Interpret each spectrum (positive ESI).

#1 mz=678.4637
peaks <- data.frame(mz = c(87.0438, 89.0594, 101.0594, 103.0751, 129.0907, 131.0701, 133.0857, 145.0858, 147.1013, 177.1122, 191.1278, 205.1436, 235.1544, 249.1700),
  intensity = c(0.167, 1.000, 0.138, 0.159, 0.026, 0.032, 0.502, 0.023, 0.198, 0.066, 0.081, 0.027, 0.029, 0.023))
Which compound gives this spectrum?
Likely formula C31H64O14 ([M+NH4]+, ion C31H68NO14+). It comes off at 6.2 min.
Assigned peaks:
  m/z 87.0438 C4H7O2+
  m/z 89.0594 C4H9O2+
  m/z 101.0594 C5H9O2+
  m/z 103.0751 C5H11O2+
  m/z 147.1013 C7H15O3+
  m/z 191.1278 C9H19O4+

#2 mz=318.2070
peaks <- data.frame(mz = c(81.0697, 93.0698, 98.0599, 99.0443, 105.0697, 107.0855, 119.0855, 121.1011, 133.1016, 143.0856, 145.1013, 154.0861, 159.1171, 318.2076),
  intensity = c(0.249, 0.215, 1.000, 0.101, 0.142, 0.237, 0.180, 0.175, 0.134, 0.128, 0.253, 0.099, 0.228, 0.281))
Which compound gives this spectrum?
Ion formula C19H28NO3+; adduct and structure open. It comes off at 8.4 min.
Assigned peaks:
  m/z 81.0697 C6H9+
  m/z 93.0698 C7H9+
  m/z 98.0599 C5H8NO+
  m/z 99.0443 C5H7O2+
  m/z 105.0697 C8H9+
  m/z 107.0855 C8H11+
  m/z 119.0855 C9H11+
  m/z 121.1011 C9H13+
  m/z 143.0856 C11H11+
  m/z 145.1013 C11H13+
  m/z 154.0861 C8H12NO2+
  m/z 159.1171 C12H15+
  m/z 318.2076 C19H28NO3+ (precursor)

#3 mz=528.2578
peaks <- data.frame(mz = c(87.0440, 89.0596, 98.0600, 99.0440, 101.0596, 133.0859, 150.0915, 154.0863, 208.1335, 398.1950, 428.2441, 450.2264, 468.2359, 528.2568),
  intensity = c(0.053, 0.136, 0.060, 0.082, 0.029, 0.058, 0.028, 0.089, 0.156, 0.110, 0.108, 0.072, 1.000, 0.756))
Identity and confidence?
Likely formula C27H39NO8 ([M+Na]+, ion C27H39NNaO8+). It comes off at 6.1 min.
Ranked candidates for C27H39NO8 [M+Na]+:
  CC(=O)OC(C)C=CC(=O)NC1CC(C)C(CC=C(C)C=CC2OC(C)(O)CC3(CO3)C2=O)OC1C (in silico) (14%)
  CC(=O)OC(C)C=CC(=O)NC1CC(C)C(CC=C(C)C=CC2OC(CC=O)CC3(CO3)O2)OC1C (5%)
  CC(=O)OC(C)C=CC(=O)NC1CC(C)C(CC=C(C)C=CC2OC(C)=C(O)C3(CO3)C2O)OC1C (in silico) (3%)
  none of these (78%)
Assigned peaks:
  m/z 87.0440 C4H7O2+
  m/z 98.0600 C5H8NO+
  m/z 99.0440 C5H7O2+
  m/z 154.0863 C8H12NO2+
  m/z 208.1335 C12H18NO2+
  m/z 428.2441 C25H34NO5+
  m/z 468.2359 C25H35NNaO6+
  m/z 528.2568 C27H39NNaO8+ (precursor)

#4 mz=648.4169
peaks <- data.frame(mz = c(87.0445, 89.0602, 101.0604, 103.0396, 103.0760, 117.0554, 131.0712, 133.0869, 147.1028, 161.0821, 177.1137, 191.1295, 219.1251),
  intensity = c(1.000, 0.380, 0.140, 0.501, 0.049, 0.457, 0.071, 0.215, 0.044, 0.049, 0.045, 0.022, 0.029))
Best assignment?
Likely formula C29H58O14 ([M+NH4]+, ion C29H62NO14+). It comes off at 6.3 min.
Ranked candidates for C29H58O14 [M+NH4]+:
  COCCOCCOCCOCCOCCOCCOCCOCCOCCOCCOCCOCC(=O)OC(C)(C)C (18%)
  COC(=O)CCOCCOCCOCCOCCOCCOCCOCCOCCOCCOCCOCCOC(C)C (10%)
  none of these (72%)
Assigned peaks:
  m/z 87.0445 C4H7O2+
  m/z 89.0602 C4H9O2+
  m/z 101.0604 C5H9O2+
  m/z 103.0396 C4H7O3+
  m/z 103.0760 C5H11O2+
  m/z 117.0554 C5H9O3+
  m/z 131.0712 C6H11O3+

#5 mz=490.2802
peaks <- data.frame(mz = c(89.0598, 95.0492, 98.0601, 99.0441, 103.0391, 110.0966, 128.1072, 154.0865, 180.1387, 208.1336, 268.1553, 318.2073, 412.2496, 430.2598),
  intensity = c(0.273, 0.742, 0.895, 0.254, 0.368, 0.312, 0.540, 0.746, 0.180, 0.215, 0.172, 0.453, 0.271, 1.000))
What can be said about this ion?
Ion formula C27H40NO7+; adduct and structure open. It comes off at 6.8 min.
Assigned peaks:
  m/z 95.0492 C6H7O+
  m/z 98.0601 C5H8NO+
  m/z 99.0441 C5H7O2+
  m/z 103.0391 C4H7O3+
  m/z 110.0966 C7H12N+
  m/z 128.1072 C7H14NO+
  m/z 154.0865 C8H12NO2+
  m/z 180.1387 C11H18NO+
  m/z 208.1336 C12H18NO2+
  m/z 268.1553 C14H22NO4+
  m/z 318.2073 C19H28NO3+
  m/z 412.2496 C25H34NO4+
  m/z 430.2598 C25H36NO5+

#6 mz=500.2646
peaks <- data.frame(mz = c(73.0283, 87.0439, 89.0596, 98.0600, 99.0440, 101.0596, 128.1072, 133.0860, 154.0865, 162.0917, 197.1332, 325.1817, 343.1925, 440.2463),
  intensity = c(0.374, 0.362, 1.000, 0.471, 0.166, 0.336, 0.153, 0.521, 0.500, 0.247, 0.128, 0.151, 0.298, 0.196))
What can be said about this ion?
Ion formula C28H38NO7+; adduct and structure open. Another ion of the same compound would help confirm this. It comes off at 7.2 min.
Assigned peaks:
  m/z 73.0283 C3H5O2+
  m/z 87.0439 C4H7O2+
  m/z 98.0600 C5H8NO+
  m/z 99.0440 C5H7O2+
  m/z 101.0596 C5H9O2+
  m/z 128.1072 C7H14NO+
  m/z 154.0865 C8H12NO2+
  m/z 162.0917 C10H12NO+
  m/z 197.1332 C15H17+

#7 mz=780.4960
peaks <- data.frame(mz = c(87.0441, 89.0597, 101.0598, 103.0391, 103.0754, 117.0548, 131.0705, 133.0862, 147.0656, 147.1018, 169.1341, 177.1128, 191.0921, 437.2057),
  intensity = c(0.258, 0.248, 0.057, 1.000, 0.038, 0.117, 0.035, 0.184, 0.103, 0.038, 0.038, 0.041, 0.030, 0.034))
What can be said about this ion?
Likely formula C35H70O17 ([M+NH4]+, ion C35H74NO17+). It comes off at 6.5 min.
Ranked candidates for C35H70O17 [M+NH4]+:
  COCCOCCOCCOCCOCCOCCOCCOCCOCCOCCOCCOCCOCCOCCOCC(=O)OC(C)(C)C (34%)
  CC(C)(C)OC(=O)CCOCCOCCOCCOCCOCCOCCOCCOCCOCCOCCOCCOCCOCCOCCO (4%)
  none of these (62%)
Assigned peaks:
  m/z 87.0441 C4H7O2+
  m/z 89.0597 C4H9O2+
  m/z 101.0598 C5H9O2+
  m/z 103.0391 C4H7O3+
  m/z 117.0548 C5H9O3+
  m/z 147.0656 C6H11O4+

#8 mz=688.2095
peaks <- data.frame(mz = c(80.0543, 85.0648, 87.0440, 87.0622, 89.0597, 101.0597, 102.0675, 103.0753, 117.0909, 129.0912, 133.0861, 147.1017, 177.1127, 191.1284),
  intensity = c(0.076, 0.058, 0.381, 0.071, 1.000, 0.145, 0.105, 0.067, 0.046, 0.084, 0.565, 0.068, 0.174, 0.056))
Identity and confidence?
C29H38NO18+ fits the precursor and fragments; [M+NH4]+ of C29H34O18. Structure not assigned. It comes off at 8.9 min.
Assigned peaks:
  m/z 85.0648 C5H9O+
  m/z 87.0440 C4H7O2+
  m/z 89.0597 C4H9O2+
  m/z 101.0597 C5H9O2+
  m/z 103.0753 C5H11O2+
  m/z 117.0909 C6H13O2+
  m/z 129.0912 C7H13O2+
  m/z 147.1017 C7H15O3+
  m/z 191.1284 C9H19O4+

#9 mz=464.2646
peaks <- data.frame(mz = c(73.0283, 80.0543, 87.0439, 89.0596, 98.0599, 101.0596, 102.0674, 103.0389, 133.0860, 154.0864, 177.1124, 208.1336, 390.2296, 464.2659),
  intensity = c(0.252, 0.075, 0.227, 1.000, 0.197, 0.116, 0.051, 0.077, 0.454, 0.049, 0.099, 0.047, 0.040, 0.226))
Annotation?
Tentative composition C25H38NO7+. It comes off at 6.4 min.
Assigned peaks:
  m/z 73.0283 C3H5O2+
  m/z 87.0439 C4H7O2+
  m/z 98.0599 C5H8NO+
  m/z 101.0596 C5H9O2+
  m/z 103.0389 C4H7O3+
  m/z 154.0864 C8H12NO2+
  m/z 208.1336 C12H18NO2+
  m/z 464.2659 C25H38NO7+ (precursor)

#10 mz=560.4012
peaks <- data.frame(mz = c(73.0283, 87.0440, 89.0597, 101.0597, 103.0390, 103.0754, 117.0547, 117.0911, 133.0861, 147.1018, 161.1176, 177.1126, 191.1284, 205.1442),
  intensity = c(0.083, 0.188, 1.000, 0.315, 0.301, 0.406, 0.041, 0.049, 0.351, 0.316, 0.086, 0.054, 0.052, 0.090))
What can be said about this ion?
Likely formula C26H54O11 ([M+NH4]+, ion C26H58NO11+). It comes off at 6.5 min.
Assigned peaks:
  m/z 73.0283 C3H5O2+
  m/z 87.0440 C4H7O2+
  m/z 89.0597 C4H9O2+
  m/z 101.0597 C5H9O2+
  m/z 103.0390 C4H7O3+
  m/z 103.0754 C5H11O2+
  m/z 117.0547 C5H9O3+
  m/z 117.0911 C6H13O2+
  m/z 147.1018 C7H15O3+
  m/z 161.1176 C8H17O3+
  m/z 191.1284 C9H19O4+
  m/z 205.1442 C10H21O4+

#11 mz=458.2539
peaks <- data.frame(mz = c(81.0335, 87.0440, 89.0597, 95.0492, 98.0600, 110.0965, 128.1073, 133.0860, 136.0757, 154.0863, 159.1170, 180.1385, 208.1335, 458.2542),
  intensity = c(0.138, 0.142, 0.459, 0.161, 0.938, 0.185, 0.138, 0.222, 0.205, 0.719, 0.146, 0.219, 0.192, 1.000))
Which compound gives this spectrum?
Ion formula C26H36NO6+; adduct and structure open. Possibly formed in the source. It comes off at 7.2 min.
Assigned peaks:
  m/z 81.0335 C5H5O+
  m/z 87.0440 C4H7O2+
  m/z 95.0492 C6H7O+
  m/z 98.0600 C5H8NO+
  m/z 110.0965 C7H12N+
  m/z 128.1073 C7H14NO+
  m/z 136.0757 C8H10NO+
  m/z 154.0863 C8H12NO2+
  m/z 159.1170 C12H15+
  m/z 180.1385 C11H18NO+
  m/z 208.1335 C12H18NO2+
  m/z 458.2542 C26H36NO6+ (precursor)

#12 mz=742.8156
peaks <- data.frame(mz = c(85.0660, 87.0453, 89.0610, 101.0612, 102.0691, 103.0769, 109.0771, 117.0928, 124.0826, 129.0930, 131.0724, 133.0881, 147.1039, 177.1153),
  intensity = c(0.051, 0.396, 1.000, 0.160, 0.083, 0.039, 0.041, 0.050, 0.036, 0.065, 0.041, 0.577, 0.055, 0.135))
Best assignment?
Not annotated. It comes off at 8.9 min.

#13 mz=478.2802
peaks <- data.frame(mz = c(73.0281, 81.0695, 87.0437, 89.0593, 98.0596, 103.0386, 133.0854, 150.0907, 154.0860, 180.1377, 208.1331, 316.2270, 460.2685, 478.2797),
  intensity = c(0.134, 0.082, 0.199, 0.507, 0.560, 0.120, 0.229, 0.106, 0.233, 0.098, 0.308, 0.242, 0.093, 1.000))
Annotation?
Tentative composition C26H40NO7+. It comes off at 6.9 min.
Assigned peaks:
  m/z 73.0281 C3H5O2+
  m/z 81.0695 C6H9+
  m/z 87.0437 C4H7O2+
  m/z 98.0596 C5H8NO+
  m/z 103.0386 C4H7O3+
  m/z 150.0907 C9H12NO+
  m/z 154.0860 C8H12NO2+
  m/z 180.1377 C11H18NO+
  m/z 208.1331 C12H18NO2+
  m/z 316.2270 C20H30NO2+
  m/z 460.2685 C26H38NO6+
  m/z 478.2797 C26H40NO7+ (precursor)

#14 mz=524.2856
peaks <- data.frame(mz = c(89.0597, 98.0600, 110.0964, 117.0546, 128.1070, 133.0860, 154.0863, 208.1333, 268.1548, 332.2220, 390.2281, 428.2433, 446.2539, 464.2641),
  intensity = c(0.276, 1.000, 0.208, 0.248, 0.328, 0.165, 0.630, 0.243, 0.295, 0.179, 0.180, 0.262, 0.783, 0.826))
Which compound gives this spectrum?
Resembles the [M+H-H2O]+ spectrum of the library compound (CC(=O)OC(C)C=CC(=O)NC1CC(C)C(CC=C(C)C=CC2OC(C)(O)CC3(CO3)C2O)OC1C, m/z 490.2799); the precursor differs by +H2O2. Ion formula C27H42NO9+. The scaffold is a hypothesis. It comes off at 6.4 min.
Assigned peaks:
  m/z 89.0597 C4H9O2+
  m/z 98.0600 C5H8NO+
  m/z 110.0964 C7H12N+
  m/z 117.0546 C5H9O3+
  m/z 128.1070 C7H14NO+
  m/z 154.0863 C8H12NO2+
  m/z 208.1333 C12H18NO2+
  m/z 268.1548 C14H22NO4+
  m/z 332.2220 C20H30NO3+
  m/z 428.2433 C25H34NO5+
  m/z 446.2539 C25H36NO6+
  m/z 464.2641 C25H38NO7+

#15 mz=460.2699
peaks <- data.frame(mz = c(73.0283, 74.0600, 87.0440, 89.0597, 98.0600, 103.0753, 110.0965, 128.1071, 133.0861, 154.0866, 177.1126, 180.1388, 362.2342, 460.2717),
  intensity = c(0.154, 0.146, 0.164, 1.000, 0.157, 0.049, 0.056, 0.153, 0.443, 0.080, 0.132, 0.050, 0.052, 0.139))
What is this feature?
Ion formula C26H38NO6+; adduct and structure open. It comes off at 7.0 min.
Assigned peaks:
  m/z 73.0283 C3H5O2+
  m/z 74.0600 C3H8NO+
  m/z 87.0440 C4H7O2+
  m/z 98.0600 C5H8NO+
  m/z 103.0753 C5H11O2+
  m/z 110.0965 C7H12N+
  m/z 128.1071 C7H14NO+
  m/z 154.0866 C8H12NO2+
  m/z 180.1388 C11H18NO+
  m/z 460.2717 C26H38NO6+ (precursor)

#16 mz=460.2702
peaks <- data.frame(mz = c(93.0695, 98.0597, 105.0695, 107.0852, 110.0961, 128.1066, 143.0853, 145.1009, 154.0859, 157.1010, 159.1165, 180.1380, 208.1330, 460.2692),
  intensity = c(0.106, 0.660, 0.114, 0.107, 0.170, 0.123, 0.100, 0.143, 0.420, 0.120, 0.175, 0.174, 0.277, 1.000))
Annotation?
Ion formula C26H38NO6+; adduct and structure open. It comes off at 8.4 min.
Assigned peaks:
  m/z 93.0695 C7H9+
  m/z 98.0597 C5H8NO+
  m/z 105.0695 C8H9+
  m/z 107.0852 C8H11+
  m/z 110.0961 C7H12N+
  m/z 128.1066 C7H14NO+
  m/z 143.0853 C11H11+
  m/z 145.1009 C11H13+
  m/z 154.0859 C8H12NO2+
  m/z 157.1010 C12H13+
  m/z 159.1165 C12H15+
  m/z 180.1380 C11H18NO+
  m/z 208.1330 C12H18NO2+
  m/z 460.2692 C26H38NO6+ (precursor)

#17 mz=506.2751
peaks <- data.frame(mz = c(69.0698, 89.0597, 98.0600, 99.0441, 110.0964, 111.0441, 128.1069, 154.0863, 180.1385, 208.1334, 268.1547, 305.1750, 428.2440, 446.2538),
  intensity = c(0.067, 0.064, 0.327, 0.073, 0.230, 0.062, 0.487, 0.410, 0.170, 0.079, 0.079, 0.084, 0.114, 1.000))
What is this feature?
Level 3: related to the [M+H-2H2O]+ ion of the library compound, CC(=O)OC(C)C=CC(=O)NC1CC(C)C(CC=C(C)C=CC2OC(C)(O)CC3(CO3)C2O)OC1C, with +H2O2 (+34.0055 Da). Ion formula C27H40NO8+. The scaffold is a hypothesis. It comes off at 6.4 min.
Assigned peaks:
  m/z 69.0698 C5H9+
  m/z 98.0600 C5H8NO+
  m/z 99.0441 C5H7O2+
  m/z 110.0964 C7H12N+
  m/z 128.1069 C7H14NO+
  m/z 154.0863 C8H12NO2+
  m/z 180.1385 C11H18NO+
  m/z 208.1334 C12H18NO2+
  m/z 268.1547 C14H22NO4+
  m/z 428.2440 C25H34NO5+
  m/z 446.2538 C25H36NO6+

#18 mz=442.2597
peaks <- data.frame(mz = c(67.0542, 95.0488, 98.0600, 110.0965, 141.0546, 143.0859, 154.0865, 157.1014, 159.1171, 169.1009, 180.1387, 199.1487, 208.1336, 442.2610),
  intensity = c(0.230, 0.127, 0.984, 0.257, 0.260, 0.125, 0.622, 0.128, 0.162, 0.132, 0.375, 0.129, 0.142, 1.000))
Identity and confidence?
Ion formula C26H36NO5+; adduct and structure open. It comes off at 8.4 min.
Assigned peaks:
  m/z 67.0542 C5H7+
  m/z 95.0488 C6H7O+
  m/z 98.0600 C5H8NO+
  m/z 110.0965 C7H12N+
  m/z 141.0546 C7H9O3+
  m/z 143.0859 C11H11+
  m/z 154.0865 C8H12NO2+
  m/z 157.1014 C12H13+
  m/z 159.1171 C12H15+
  m/z 169.1009 C13H13+
  m/z 180.1387 C11H18NO+
  m/z 199.1487 C15H19+
  m/z 208.1336 C12H18NO2+
  m/z 442.2610 C26H36NO5+ (precursor)

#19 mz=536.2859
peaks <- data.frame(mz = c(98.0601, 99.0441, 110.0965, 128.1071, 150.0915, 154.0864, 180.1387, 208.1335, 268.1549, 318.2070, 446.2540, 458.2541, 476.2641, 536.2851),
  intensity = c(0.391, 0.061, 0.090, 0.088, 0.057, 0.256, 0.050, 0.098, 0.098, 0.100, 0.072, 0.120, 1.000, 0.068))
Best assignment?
Ion formula C28H42NO9+; adduct and structure open. It comes off at 7.1 min.
Assigned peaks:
  m/z 98.0601 C5H8NO+
  m/z 99.0441 C5H7O2+
  m/z 110.0965 C7H12N+
  m/z 128.1071 C7H14NO+
  m/z 150.0915 C9H12NO+
  m/z 154.0864 C8H12NO2+
  m/z 180.1387 C11H18NO+
  m/z 208.1335 C12H18NO2+
  m/z 268.1549 C14H22NO4+
  m/z 318.2070 C19H28NO3+
  m/z 446.2540 C25H36NO6+
  m/z 458.2541 C26H36NO6+
  m/z 476.2641 C26H38NO7+
  m/z 536.2851 C28H42NO9+ (precursor)

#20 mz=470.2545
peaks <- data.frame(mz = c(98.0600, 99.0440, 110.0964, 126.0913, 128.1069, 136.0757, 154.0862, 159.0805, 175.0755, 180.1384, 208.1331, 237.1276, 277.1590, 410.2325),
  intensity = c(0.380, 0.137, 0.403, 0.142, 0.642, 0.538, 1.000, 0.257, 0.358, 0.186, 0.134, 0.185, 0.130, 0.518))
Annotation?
Ion formula C27H36NO6+; adduct and structure open. It comes off at 6.1 min.
Assigned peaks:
  m/z 98.0600 C5H8NO+
  m/z 99.0440 C5H7O2+
  m/z 110.0964 C7H12N+
  m/z 126.0913 C7H12NO+
  m/z 128.1069 C7H14NO+
  m/z 136.0757 C8H10NO+
  m/z 154.0862 C8H12NO2+
  m/z 159.0805 C11H11O+
  m/z 175.0755 C11H11O2+
  m/z 180.1384 C11H18NO+
  m/z 208.1331 C12H18NO2+
  m/z 237.1276 C17H17O+
  m/z 277.1590 C20H21O+
  m/z 410.2325 C25H32NO4+

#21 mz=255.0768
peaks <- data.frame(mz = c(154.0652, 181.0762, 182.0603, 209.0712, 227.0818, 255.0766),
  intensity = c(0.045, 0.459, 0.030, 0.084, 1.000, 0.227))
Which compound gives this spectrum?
Likely formula C14H10N2O3 ([M+H]+, ion C14H11N2O3+). It comes off at 7.0 min.
Ranked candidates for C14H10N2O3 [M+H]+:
  9H-Pyrido(3,4-b)indole-3-carboxylic acid, 1-acetyl-, CC(=O)c1nc(C(=O)O)cc2c1[nH]c1ccccc12 (15%)
  O=C(O)c1cc2c([nH]c3ccccc32)c(C=CO)n1 (in silico) (5%)
  5-methyl-4-oxo-1H-1,10-phenanthroline-2-carboxylic acid, Cc1cc2cccnc2c2[nH]c(C(=O)O)cc(=O)c12 (3%)
  none of these (77%)
Assigned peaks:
  m/z 154.0652 C11H8N+
  m/z 181.0762 C12H9N2+
  m/z 209.0712 C13H9N2O+
  m/z 227.0818 C13H11N2O2+
  m/z 255.0766 C14H11N2O3+ (precursor)

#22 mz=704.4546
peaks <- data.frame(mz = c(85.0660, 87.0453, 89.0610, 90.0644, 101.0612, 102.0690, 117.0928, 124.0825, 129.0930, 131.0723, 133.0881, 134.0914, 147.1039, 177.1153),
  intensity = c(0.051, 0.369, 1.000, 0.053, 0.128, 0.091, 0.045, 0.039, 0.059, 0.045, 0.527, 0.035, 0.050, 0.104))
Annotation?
Not annotated. It comes off at 8.6 min.

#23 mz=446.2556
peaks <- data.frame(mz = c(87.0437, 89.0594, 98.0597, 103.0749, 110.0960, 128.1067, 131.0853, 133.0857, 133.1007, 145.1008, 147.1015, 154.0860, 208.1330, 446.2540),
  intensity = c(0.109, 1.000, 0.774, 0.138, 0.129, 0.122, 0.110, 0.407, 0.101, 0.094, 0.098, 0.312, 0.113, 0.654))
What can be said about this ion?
Ion formula C25H36NO6+; adduct and structure open. It comes off at 6.9 min.
Assigned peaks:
  m/z 87.0437 C4H7O2+
  m/z 98.0597 C5H8NO+
  m/z 103.0749 C5H11O2+
  m/z 110.0960 C7H12N+
  m/z 128.1067 C7H14NO+
  m/z 131.0853 C10H11+
  m/z 145.1008 C11H13+
  m/z 147.1015 C7H15O3+
  m/z 154.0860 C8H12NO2+
  m/z 208.1330 C12H18NO2+
  m/z 446.2540 C25H36NO6+ (precursor)

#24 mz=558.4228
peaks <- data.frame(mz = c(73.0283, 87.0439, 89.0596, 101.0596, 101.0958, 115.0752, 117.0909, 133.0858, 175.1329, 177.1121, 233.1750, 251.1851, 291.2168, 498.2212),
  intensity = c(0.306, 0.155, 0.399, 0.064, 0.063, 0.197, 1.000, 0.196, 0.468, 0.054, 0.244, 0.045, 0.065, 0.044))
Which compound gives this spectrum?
Likely formula C27H56O10 ([M+NH4]+, ion C27H60NO10+). It comes off at 8.4 min.
Assigned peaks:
  m/z 73.0283 C3H5O2+
  m/z 87.0439 C4H7O2+
  m/z 89.0596 C4H9O2+
  m/z 101.0596 C5H9O2+
  m/z 101.0958 C6H13O+
  m/z 115.0752 C6H11O2+
  m/z 117.0909 C6H13O2+
  m/z 175.1329 C9H19O3+
  m/z 233.1750 C12H25O4+
  m/z 251.1851 C12H27O5+
  m/z 291.2168 C15H31O5+

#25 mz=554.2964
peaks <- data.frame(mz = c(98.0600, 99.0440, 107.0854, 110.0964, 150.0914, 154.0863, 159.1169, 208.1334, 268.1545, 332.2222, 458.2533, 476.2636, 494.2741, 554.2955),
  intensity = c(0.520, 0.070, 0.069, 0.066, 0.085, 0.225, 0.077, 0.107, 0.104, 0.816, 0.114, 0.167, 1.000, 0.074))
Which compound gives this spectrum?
Ion formula C28H44NO10+; adduct and structure open. It comes off at 6.3 min.
Assigned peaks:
  m/z 98.0600 C5H8NO+
  m/z 99.0440 C5H7O2+
  m/z 107.0854 C8H11+
  m/z 110.0964 C7H12N+
  m/z 150.0914 C9H12NO+
  m/z 154.0863 C8H12NO2+
  m/z 159.1169 C12H15+
  m/z 208.1334 C12H18NO2+
  m/z 268.1545 C14H22NO4+
  m/z 332.2222 C20H30NO3+
  m/z 458.2533 C26H36NO6+
  m/z 476.2636 C26H38NO7+
  m/z 494.2741 C26H40NO8+
  m/z 554.2955 C28H44NO10+ (precursor)

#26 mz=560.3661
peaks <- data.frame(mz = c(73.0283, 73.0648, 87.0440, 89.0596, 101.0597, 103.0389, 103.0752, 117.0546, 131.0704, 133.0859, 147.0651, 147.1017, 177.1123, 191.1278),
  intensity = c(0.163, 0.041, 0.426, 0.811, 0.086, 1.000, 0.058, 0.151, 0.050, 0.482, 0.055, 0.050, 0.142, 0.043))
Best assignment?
Likely formula C25H50O12 ([M+NH4]+, ion C25H54NO12+). It comes off at 7.2 min.
Ranked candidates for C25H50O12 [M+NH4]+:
  COCCOCCOCCOCCOCCOCCOCCOCCOCCOCC(=O)OC(C)(C)C (23%)
  CC(C)(C)OC(=O)CCOCCOCCOCCOCCOCCOCCOCCOCCOCCO (17%)
  COC(=O)CCOCCOCCOCCOCCOCCOCCOCCOCCOCCOC(C)C (6%)
  none of these (54%)
Assigned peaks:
  m/z 73.0283 C3H5O2+
  m/z 73.0648 C4H9O+
  m/z 87.0440 C4H7O2+
  m/z 89.0596 C4H9O2+
  m/z 101.0597 C5H9O2+
  m/z 103.0389 C4H7O3+
  m/z 103.0752 C5H11O2+
  m/z 117.0546 C5H9O3+
  m/z 131.0704 C6H11O3+
  m/z 147.0651 C6H11O4+
  m/z 147.1017 C7H15O3+
  m/z 191.1278 C9H19O4+

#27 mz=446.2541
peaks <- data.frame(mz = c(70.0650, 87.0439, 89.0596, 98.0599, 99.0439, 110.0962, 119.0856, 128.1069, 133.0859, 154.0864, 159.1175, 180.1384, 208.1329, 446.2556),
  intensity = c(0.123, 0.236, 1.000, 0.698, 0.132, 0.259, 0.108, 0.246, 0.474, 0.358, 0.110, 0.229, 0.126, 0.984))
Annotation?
Ion formula C25H36NO6+; adduct and structure open. It comes off at 6.4 min.
Assigned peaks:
  m/z 70.0650 C4H8N+
  m/z 87.0439 C4H7O2+
  m/z 98.0599 C5H8NO+
  m/z 99.0439 C5H7O2+
  m/z 110.0962 C7H12N+
  m/z 119.0856 C9H11+
  m/z 128.1069 C7H14NO+
  m/z 154.0864 C8H12NO2+
  m/z 159.1175 C12H15+
  m/z 180.1384 C11H18NO+
  m/z 208.1329 C12H18NO2+
  m/z 446.2556 C25H36NO6+ (precursor)

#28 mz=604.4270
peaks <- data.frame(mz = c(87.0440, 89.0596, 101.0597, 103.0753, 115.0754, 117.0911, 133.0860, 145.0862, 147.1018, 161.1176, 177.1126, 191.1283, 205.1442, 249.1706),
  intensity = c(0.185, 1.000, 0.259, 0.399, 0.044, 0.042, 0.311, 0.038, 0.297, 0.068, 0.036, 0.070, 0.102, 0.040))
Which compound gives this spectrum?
Likely formula C28H58O12 ([M+NH4]+, ion C28H62NO12+). It comes off at 6.5 min.
Assigned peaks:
  m/z 87.0440 C4H7O2+
  m/z 89.0596 C4H9O2+
  m/z 101.0597 C5H9O2+
  m/z 103.0753 C5H11O2+
  m/z 115.0754 C6H11O2+
  m/z 117.0911 C6H13O2+
  m/z 147.1018 C7H15O3+
  m/z 161.1176 C8H17O3+
  m/z 191.1283 C9H19O4+
  m/z 205.1442 C10H21O4+
  m/z 249.1706 C12H25O5+

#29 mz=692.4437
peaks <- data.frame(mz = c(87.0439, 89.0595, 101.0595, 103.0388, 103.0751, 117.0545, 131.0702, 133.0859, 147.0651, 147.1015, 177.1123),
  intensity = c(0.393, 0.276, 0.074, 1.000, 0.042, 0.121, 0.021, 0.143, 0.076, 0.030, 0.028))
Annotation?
Likely formula C31H62O15 ([M+NH4]+, ion C31H66NO15+). It comes off at 6.4 min.
Ranked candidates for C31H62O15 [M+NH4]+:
  COCCOCCOCCOCCOCCOCCOCCOCCOCCOCCOCCOCCOCC(=O)OC(C)(C)C (18%)
  COC(=O)CCOCCOCCOCCOCCOCCOCCOCCOCCOCCOCCOCCOCCOC(C)C (17%)
  CC(C)(C)OC(=O)CCOCCOCCOCCOCCOCCOCCOCCOCCOCCOCCOCCOCCO (12%)
  none of these (53%)
Assigned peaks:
  m/z 87.0439 C4H7O2+
  m/z 89.0595 C4H9O2+
  m/z 101.0595 C5H9O2+
  m/z 103.0388 C4H7O3+
  m/z 103.0751 C5H11O2+
  m/z 117.0545 C5H9O3+
  m/z 147.0651 C6H11O4+

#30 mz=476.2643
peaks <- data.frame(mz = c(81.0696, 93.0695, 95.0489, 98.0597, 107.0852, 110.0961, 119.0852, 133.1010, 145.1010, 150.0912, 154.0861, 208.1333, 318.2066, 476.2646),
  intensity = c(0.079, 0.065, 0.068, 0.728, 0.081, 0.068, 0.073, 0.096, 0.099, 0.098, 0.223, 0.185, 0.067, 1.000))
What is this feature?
Ion formula C26H38NO7+; adduct and structure open. It comes off at 7.2 min.
Assigned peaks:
  m/z 81.0696 C6H9+
  m/z 93.0695 C7H9+
  m/z 95.0489 C6H7O+
  m/z 98.0597 C5H8NO+
  m/z 107.0852 C8H11+
  m/z 110.0961 C7H12N+
  m/z 119.0852 C9H11+
  m/z 145.1010 C11H13+
  m/z 150.0912 C9H12NO+
  m/z 154.0861 C8H12NO2+
  m/z 208.1333 C12H18NO2+
  m/z 318.2066 C19H28NO3+
  m/z 476.2646 C26H38NO7+ (precursor)

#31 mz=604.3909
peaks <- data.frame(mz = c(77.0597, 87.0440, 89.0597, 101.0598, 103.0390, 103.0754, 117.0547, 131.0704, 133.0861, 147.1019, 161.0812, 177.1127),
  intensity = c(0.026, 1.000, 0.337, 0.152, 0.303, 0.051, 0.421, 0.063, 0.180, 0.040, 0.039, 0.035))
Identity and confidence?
Likely formula C27H54O13 ([M+NH4]+, ion C27H58NO13+). It comes off at 6.2 min.
Ranked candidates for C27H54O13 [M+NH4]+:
  COC(=O)CCOCCOCCOCCOCCOCCOCCOCCOCCOCCOCCOC(C)C (18%)
  COCCOCCOCCOCCOCCOCCOCCOCCOCCOCCOCC(=O)OC(C)(C)C (16%)
  none of these (66%)
Assigned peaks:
  m/z 87.0440 C4H7O2+
  m/z 89.0597 C4H9O2+
  m/z 101.0598 C5H9O2+
  m/z 103.0390 C4H7O3+
  m/z 103.0754 C5H11O2+
  m/z 117.0547 C5H9O3+
  m/z 131.0704 C6H11O3+
  m/z 147.1019 C7H15O3+

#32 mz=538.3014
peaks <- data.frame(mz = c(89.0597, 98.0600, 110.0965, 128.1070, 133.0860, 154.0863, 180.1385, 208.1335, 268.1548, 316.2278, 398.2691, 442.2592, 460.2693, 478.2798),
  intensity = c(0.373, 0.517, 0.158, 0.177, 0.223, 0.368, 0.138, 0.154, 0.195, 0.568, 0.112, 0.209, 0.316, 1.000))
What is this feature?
Ion formula C28H44NO9+; adduct and structure open. It comes off at 6.9 min.
Assigned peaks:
  m/z 89.0597 C4H9O2+
  m/z 98.0600 C5H8NO+
  m/z 110.0965 C7H12N+
  m/z 128.1070 C7H14NO+
  m/z 154.0863 C8H12NO2+
  m/z 180.1385 C11H18NO+
  m/z 208.1335 C12H18NO2+
  m/z 268.1548 C14H22NO4+
  m/z 316.2278 C20H30NO2+
  m/z 398.2691 C25H36NO3+
  m/z 442.2592 C26H36NO5+
  m/z 460.2693 C26H38NO6+
  m/z 478.2798 C26H40NO7+

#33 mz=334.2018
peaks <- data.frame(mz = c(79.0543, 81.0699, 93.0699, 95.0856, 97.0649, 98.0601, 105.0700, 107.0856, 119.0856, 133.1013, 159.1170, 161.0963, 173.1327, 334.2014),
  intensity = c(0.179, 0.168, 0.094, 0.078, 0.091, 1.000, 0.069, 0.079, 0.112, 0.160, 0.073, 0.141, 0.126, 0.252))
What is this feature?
Ion formula C19H28NO4+; adduct and structure open. It comes off at 7.8 min.
Assigned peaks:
  m/z 79.0543 C6H7+
  m/z 81.0699 C6H9+
  m/z 93.0699 C7H9+
  m/z 95.0856 C7H11+
  m/z 97.0649 C6H9O+
  m/z 98.0601 C5H8NO+
  m/z 105.0700 C8H9+
  m/z 107.0856 C8H11+
  m/z 119.0856 C9H11+
  m/z 159.1170 C12H15+
  m/z 161.0963 C11H13O+
  m/z 173.1327 C13H17+
  m/z 334.2014 C19H28NO4+ (precursor)

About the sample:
Source: Burkholderia
Instrument: Orbitrap ID-X
Medium: M9
Extract: XAD resin
Method: Orbitrap ID-X LC-MS/MS
Data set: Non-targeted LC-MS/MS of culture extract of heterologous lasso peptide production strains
